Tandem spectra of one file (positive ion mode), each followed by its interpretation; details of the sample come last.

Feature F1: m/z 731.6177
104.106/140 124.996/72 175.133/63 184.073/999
Ion formula C41H84N2O6P+; adduct and structure open. Likely class: Sphingolipids. Retention time: 6.5 min.
Annotated peaks: 184.073: C5H15NO4P+; 175.133: C9H19O3+

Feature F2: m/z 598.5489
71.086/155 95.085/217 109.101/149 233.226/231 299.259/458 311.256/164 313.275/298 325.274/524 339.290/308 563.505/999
Ion formula C36H72NO5+; adduct and structure open. Likely class: Glycerolipids. Retention time: 6.8 min.
Annotated peaks: 563.505: C36H67O4+; 339.290: C21H39O3+; 325.274: C20H37O3+; 311.256: C19H35O3+; 299.259: C18H35O3+; 233.226: C17H29+; 109.101: C8H13+; 95.085: C7H11+; 71.086: C5H11+

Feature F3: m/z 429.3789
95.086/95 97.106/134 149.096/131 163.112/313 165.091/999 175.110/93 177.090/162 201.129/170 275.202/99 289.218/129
Ion formula C29H49O2+; adduct and structure open. Retention time: 6.7 min.
Annotated peaks: 275.202: C18H27O2+; 165.091: C10H13O2+; 163.112: C11H15O+; 149.096: C10H13O+; 95.086: C7H11+
Chance of each structure for C29H48O2 [M+H]+: Cc1c(C)c2c(c(C)c1O)CCC(C)(C=CCC(C)CCCC(C)CCCC(C)C)O2, p=0.26; not listed, p=0.74

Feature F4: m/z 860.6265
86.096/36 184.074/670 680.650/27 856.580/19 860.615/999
phosphatidylcholine; PC 42:7; C50H86NO8P; [M+H]+. Sum composition; the individual chains are not resolved. Retention time: 6.4 min.
Annotated peaks: 860.615: C50H87NO8P+ precursor; 184.074: C5H15NO4P+; 86.096: C5H12N+

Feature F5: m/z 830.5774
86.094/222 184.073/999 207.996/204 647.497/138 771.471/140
[M+H]+ of PC 40:8, C48H80NO8P (rule-based lipid annotation). Retention time: 6.4 min.
Annotated peaks: 184.073: C5H15NO4P+

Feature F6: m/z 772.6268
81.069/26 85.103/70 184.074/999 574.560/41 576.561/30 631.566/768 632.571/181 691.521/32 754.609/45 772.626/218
Level 3: PC O-36:2 | C44H86NO7P | [M+H]+. Only the total of carbons and double bonds is known. Retention time: 6.8 min.
Annotated peaks: 772.626: C44H87NO7P+ precursor; 754.609: C44H85NO6P+; 631.566: C41H75O4+; 184.074: C5H15NO4P+

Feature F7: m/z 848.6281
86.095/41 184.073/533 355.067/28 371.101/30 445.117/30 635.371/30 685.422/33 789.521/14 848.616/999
The ion is best explained as C49H87NO8P+. Retention time: 6.6 min.
Annotated peaks: 848.616: C49H87NO8P+ precursor; 635.371: C35H56O8P+; 184.073: C5H15NO4P+

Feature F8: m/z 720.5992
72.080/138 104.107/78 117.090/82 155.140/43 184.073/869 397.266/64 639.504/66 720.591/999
Level 3: PC O-32:0 | C40H82NO7P | [M+H]+. Retention time: 6.6 min.
Annotated peaks: 720.591: C40H83NO7P+ precursor; 184.073: C5H15NO4P+; 104.107: C5H14NO+

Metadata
Instrument: 6560 Q-TOF LC/MS
Study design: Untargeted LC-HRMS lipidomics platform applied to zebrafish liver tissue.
Run type: pooled QC
Title: Lipidomics of zebrafish liver tissues
Repository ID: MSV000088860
